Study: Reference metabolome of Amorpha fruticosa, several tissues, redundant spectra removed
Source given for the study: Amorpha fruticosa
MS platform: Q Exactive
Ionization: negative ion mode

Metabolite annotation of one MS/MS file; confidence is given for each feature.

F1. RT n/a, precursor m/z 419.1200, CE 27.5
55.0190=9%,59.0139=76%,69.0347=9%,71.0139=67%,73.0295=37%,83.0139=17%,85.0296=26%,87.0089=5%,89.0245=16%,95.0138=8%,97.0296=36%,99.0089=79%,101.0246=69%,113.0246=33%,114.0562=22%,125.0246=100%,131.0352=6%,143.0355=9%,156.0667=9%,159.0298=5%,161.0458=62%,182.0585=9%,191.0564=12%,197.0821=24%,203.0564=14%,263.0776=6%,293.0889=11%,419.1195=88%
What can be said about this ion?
C17H23O12-; most likely C17H24O12 as [M-H]-. No structure assigned. (p = 0.98).
Fragment ions: 419.1195 = precursor; 293.0889 = C11H17O9-; 263.0776 = C10H15O8-; 203.0564 = C8H11O6-; 197.0821 = C10H13O4-; 191.0564 = C7H11O6-; 161.0458 = C6H9O5-; 159.0298 = C6H7O5-; 143.0355 = C6H7O4-; 131.0352 = C5H7O4-; 125.0246 = C6H5O3-; 113.0246 = C5H5O3-; 101.0246 = C4H5O3-; 99.0089 = C4H3O3-; 97.0296 = C5H5O2-; 95.0138 = C5H3O2-; 89.0245 = C3H5O3-; 87.0089 = C3H3O3-; 85.0296 = C4H5O2-; 83.0139 = C4H3O2-; 73.0295 = C3H5O2-; 71.0139 = C3H3O2-; 69.0347 = C4H5O-; 59.0139 = C2H3O2-; 55.0190 = C3H3O-

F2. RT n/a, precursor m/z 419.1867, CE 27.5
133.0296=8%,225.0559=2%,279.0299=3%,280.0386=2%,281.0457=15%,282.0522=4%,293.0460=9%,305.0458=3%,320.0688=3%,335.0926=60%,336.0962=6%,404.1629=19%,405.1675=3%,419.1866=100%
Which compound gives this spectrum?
C26H27O5-; most likely C26H28O5 as [M-H]-. No structure assigned. Likely class: Isoflavonoids. (p = 0.97).
Fragment ions: 419.1866 = precursor; 404.1629 = C25H24O5-•; 335.0926 = C20H15O5- (loss of C6H12); 293.0460 = C17H9O5-; 281.0457 = C16H9O5-; 133.0296 = C8H5O2-

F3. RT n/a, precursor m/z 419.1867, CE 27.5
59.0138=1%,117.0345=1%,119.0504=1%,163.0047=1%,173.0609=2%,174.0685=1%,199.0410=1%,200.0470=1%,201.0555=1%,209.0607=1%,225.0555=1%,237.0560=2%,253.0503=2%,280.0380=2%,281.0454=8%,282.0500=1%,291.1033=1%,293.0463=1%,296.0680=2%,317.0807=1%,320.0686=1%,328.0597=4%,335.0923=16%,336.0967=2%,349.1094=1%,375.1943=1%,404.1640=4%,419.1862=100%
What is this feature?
C26H27O5-; most likely C26H28O5 as [M-H]-. No structure assigned. Likely class: Isoflavonoids. (p = 0.97).
Fragment ions: 419.1862 = precursor; 404.1640 = C25H24O5-•; 349.1094 = C21H17O5- (loss of C5H10); 335.0923 = C20H15O5- (loss of C6H12); 293.0463 = C17H9O5-; 291.1033 = C19H15O3-; 281.0454 = C16H9O5-; 253.0503 = C15H9O4-; 237.0560 = C15H9O3-; 225.0555 = C14H9O3-; 209.0607 = C14H9O2-; 199.0410 = C12H7O3-; 173.0609 = C11H9O2-; 119.0504 = C8H7O-; 117.0345 = C8H5O-; 59.0138 = C2H3O2-

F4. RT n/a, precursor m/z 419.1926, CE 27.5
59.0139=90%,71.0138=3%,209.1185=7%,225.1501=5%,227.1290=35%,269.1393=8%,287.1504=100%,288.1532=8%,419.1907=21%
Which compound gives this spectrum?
C19H31O10-; most likely C19H32O10 as [M-H]-. No structure assigned. (p = 0.97).
Fragment ions: 419.1907 = precursor; 287.1504 = C14H23O6-; 269.1393 = C14H21O5-; 227.1290 = C12H19O4-; 225.1501 = C13H21O3-; 209.1185 = C12H17O3-; 59.0139 = C2H3O2-

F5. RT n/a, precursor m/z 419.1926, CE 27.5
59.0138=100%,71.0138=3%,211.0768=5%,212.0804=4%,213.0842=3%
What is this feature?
The ion is C19H31O10-. (p = 1.00).
Fragment ions: 211.0768 = C14H11O2-; 59.0138 = C2H3O2-

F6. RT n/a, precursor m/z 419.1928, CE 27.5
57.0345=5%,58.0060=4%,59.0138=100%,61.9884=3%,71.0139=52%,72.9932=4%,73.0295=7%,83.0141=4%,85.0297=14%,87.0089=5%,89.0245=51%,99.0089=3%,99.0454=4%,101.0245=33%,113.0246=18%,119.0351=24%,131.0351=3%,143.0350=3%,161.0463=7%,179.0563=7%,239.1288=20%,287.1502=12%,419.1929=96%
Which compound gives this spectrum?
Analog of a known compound (CC1=C(COC2OC(CO)C(O)C(O)C2O)C(C(CO)C(=O)O)CC1); mass difference +58.0419, +C3H6O. So [M-H]- of C19H32O10. The formula is firmer than the structure.
Fragment ions: 419.1929 = precursor; 239.1288 = C13H19O4-; 179.0563 = C6H11O6-; 161.0463 = C6H9O5-; 143.0350 = C6H7O4-; 131.0351 = C5H7O4-; 119.0351 = C4H7O4-; 113.0246 = C5H5O3-; 101.0245 = C4H5O3-; 99.0454 = C5H7O2-; 89.0245 = C3H5O3-; 87.0089 = C3H3O3-; 85.0297 = C4H5O2-; 83.0141 = C4H3O2-; 73.0295 = C3H5O2-; 72.9932 = C2HO3-; 71.0139 = C3H3O2-; 59.0138 = C2H3O2-; 57.0345 = C3H5O-

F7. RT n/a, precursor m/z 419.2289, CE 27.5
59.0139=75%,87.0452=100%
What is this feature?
The ion is C20H35O9-. (p = 0.97).
Fragment ions: 87.0452 = C4H7O2-; 59.0139 = C2H3O2-

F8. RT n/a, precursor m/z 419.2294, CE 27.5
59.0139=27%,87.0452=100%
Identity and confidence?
The ion is C20H35O9-. (p = 0.97).
Fragment ions: 87.0452 = C4H7O2-; 59.0139 = C2H3O2-

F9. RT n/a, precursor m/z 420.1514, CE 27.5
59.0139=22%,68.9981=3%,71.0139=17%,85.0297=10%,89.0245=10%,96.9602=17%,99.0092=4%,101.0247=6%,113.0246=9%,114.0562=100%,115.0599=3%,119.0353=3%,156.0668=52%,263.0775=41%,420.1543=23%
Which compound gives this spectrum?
Tentative composition C17H26NO11-. (p = 0.88).
Fragment ions: 420.1543 = precursor; 263.0775 = C10H15O8-; 156.0668 = C7H10NO3-; 114.0562 = C5H8NO2-; 113.0246 = C5H5O3-; 101.0247 = C4H5O3-; 89.0245 = C3H5O3-; 85.0297 = C4H5O2-; 71.0139 = C3H3O2-; 59.0139 = C2H3O2-

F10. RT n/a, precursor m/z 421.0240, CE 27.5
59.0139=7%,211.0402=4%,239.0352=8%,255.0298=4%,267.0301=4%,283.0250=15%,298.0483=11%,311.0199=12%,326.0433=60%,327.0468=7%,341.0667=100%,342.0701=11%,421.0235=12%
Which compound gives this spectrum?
C18H13O10S-; most likely C18H14O10S as [M-H]-. No structure assigned. (p = 0.88).
Fragment ions: 421.0235 = precursor; 341.0667 = C18H13O7- (loss of SO3); 326.0433 = C17H10O7-•; 298.0483 = C16H10O6-•; 211.0402 = C13H7O3-; 59.0139 = C2H3O2-

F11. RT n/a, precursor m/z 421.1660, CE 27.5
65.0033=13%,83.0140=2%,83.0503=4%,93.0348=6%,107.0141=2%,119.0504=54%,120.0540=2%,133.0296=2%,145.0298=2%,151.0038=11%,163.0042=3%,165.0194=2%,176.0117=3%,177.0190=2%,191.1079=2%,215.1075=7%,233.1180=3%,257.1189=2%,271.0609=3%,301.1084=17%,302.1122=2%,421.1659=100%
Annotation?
The ion is C25H25O6-. (p = 1.00).
Fragment ions: 421.1659 = precursor; 301.1084 = C17H17O5-; 271.0609 = C15H11O5-; 257.1189 = C16H17O3-; 233.1180 = C14H17O3-; 215.1075 = C14H15O2-; 165.0194 = C8H5O4-; 133.0296 = C8H5O2-; 119.0504 = C8H7O-; 93.0348 = C6H5O-; 83.0503 = C5H7O-; 65.0033 = C4HO-

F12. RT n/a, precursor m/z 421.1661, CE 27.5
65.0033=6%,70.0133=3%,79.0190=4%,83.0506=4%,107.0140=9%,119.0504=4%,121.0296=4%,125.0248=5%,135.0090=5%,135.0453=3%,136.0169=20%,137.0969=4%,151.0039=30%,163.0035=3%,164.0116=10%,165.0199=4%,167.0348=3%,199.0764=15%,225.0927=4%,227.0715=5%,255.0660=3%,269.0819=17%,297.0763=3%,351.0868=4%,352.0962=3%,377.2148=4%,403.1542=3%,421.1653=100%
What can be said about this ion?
C25H25O6-; most likely C25H26O6 as [M-H]-. No structure assigned. (p = 1.00).
Fragment ions: 421.1653 = precursor; 352.0962 = C20H16O6-•; 297.0763 = C17H13O5-; 269.0819 = C16H13O4-; 255.0660 = C15H11O4-; 227.0715 = C14H11O3-; 225.0927 = C15H13O2-; 199.0764 = C13H11O2-; 167.0348 = C8H7O4-; 165.0199 = C8H5O4-; 137.0969 = C9H13O-; 136.0169 = C7H4O3-•; 135.0453 = C8H7O2-; 125.0248 = C6H5O3-; 121.0296 = C7H5O2-; 119.0504 = C8H7O-; 83.0506 = C5H7O-; 79.0190 = C5H3O-; 65.0033 = C4HO-

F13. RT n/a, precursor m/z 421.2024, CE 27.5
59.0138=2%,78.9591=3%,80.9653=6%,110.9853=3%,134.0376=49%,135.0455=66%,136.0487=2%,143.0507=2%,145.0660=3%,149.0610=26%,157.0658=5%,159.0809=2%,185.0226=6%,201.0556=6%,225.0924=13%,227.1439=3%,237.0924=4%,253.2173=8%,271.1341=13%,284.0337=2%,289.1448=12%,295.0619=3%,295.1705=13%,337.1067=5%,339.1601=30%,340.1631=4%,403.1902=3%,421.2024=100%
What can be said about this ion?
The ion is C26H29O5-. (p = 0.99).
Fragment ions: 421.2024 = precursor; 339.1601 = C21H23O4- (loss of C5H6O); 295.1705 = C20H23O2-; 295.0619 = C17H11O5-; 289.1448 = C17H21O4-; 271.1341 = C17H19O3-; 237.0924 = C16H13O2-; 227.1439 = C16H19O-; 225.0924 = C15H13O2-; 201.0556 = C12H9O3-; 157.0658 = C11H9O-; 149.0610 = C9H9O2-; 145.0660 = C10H9O-; 135.0455 = C8H7O2-; 134.0376 = C8H6O2-•

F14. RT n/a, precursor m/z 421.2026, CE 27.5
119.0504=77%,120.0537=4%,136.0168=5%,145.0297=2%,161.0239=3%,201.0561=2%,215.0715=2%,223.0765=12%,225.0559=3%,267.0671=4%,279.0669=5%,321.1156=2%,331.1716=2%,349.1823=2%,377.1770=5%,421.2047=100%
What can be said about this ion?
C26H29O5-; most likely C26H30O5 as [M-H]-. No structure assigned. (p = 0.98).
Fragment ions: 421.2047 = precursor; 377.1770 = C24H25O4- (loss of C2H4O); 279.0669 = C17H11O4-; 267.0671 = C16H11O4-; 223.0765 = C15H11O2-; 119.0504 = C8H7O-

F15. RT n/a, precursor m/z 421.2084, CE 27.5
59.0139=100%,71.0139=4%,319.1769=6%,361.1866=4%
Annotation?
The ion is C19H33O10-. (p = 0.99).
Fragment ions: 319.1769 = C15H27O7-; 71.0139 = C3H3O2-; 59.0139 = C2H3O2-

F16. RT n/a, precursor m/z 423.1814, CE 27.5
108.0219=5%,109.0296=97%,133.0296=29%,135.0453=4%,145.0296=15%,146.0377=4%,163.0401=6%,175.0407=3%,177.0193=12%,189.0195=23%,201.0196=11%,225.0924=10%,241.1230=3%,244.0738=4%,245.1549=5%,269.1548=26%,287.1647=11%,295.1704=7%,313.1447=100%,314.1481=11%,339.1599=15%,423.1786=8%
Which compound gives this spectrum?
C25H27O6-; most likely C25H28O6 as [M-H]-. No structure assigned. (p = 0.78).
Fragment ions: 423.1786 = precursor; 339.1599 = C21H23O4- (loss of C4H4O2); 313.1447 = C19H21O4-; 295.1704 = C20H23O2-; 287.1647 = C18H23O3-; 269.1548 = C18H21O2-; 245.1549 = C16H21O2-; 225.0924 = C15H13O2-; 177.0193 = C9H5O4-; 163.0401 = C9H7O3-; 145.0296 = C9H5O2-; 133.0296 = C8H5O2-; 109.0296 = C6H5O2-

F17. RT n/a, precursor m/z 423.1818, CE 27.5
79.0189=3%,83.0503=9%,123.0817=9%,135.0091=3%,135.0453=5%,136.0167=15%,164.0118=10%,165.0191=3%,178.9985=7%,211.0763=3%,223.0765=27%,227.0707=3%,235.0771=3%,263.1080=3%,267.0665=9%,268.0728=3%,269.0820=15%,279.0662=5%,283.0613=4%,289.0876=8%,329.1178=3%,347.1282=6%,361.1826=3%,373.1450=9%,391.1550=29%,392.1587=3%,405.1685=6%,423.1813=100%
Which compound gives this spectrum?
C25H27O6-; most likely C25H28O6 as [M-H]-. No structure assigned. (p = 0.99).
Fragment ions: 423.1813 = precursor; 391.1550 = C24H23O5- (loss of CH4O); 373.1450 = C24H21O4- (loss of CH6O2); 329.1178 = C22H17O3- (loss of C3H10O3); 289.0876 = C19H13O3-; 283.0613 = C16H11O5-; 279.0662 = C17H11O4-; 269.0820 = C16H13O4-; 267.0665 = C16H11O4-; 263.1080 = C18H15O2-; 235.0771 = C16H11O2-; 223.0765 = C15H11O2-; 211.0763 = C14H11O2-; 165.0191 = C8H5O4-; 136.0167 = C7H4O3-•; 135.0453 = C8H7O2-; 123.0817 = C8H11O-; 83.0503 = C5H7O-; 79.0189 = C5H3O-

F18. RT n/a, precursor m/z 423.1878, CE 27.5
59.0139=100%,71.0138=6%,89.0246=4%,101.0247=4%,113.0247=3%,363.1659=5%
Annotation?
Tentative composition C18H31O11-. (p = 0.70).
Fragment ions: 363.1659 = C16H27O9- (loss of C2H4O2); 101.0247 = C4H5O3-; 89.0246 = C3H5O3-; 71.0138 = C3H3O2-; 59.0139 = C2H3O2-

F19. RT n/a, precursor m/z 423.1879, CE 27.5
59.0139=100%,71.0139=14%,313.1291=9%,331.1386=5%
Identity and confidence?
Tentative composition C18H31O11-. (p = 0.70).
Fragment ions: 313.1291 = C15H21O7-; 71.0139 = C3H3O2-; 59.0139 = C2H3O2-

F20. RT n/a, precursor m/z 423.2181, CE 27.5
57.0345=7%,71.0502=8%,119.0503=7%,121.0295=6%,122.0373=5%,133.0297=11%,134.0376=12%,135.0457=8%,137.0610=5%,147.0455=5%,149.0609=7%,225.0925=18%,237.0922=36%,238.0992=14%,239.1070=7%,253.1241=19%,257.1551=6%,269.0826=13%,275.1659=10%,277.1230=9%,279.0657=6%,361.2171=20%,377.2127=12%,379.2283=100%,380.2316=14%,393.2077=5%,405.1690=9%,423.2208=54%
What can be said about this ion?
The ion is C26H31O5-. (p = 1.00).
Fragment ions: 423.2208 = precursor; 393.2077 = C25H29O4- (loss of CH2O); 379.2283 = C25H31O3- (loss of CO2); 377.2127 = C25H29O3- (loss of CH2O2); 361.2171 = C25H29O2- (loss of CH2O3); 279.0657 = C17H11O4-; 277.1230 = C19H17O2-; 275.1659 = C17H23O3-; 269.0826 = C16H13O4-; 257.1551 = C17H21O2-; 253.1241 = C17H17O2-; 237.0922 = C16H13O2-; 225.0925 = C15H13O2-; 149.0609 = C9H9O2-; 147.0455 = C9H7O2-; 137.0610 = C8H9O2-; 135.0457 = C8H7O2-; 134.0376 = C8H6O2-•; 133.0297 = C8H5O2-; 121.0295 = C7H5O2-; 119.0503 = C8H7O-; 71.0502 = C4H7O-; 57.0345 = C3H5O-
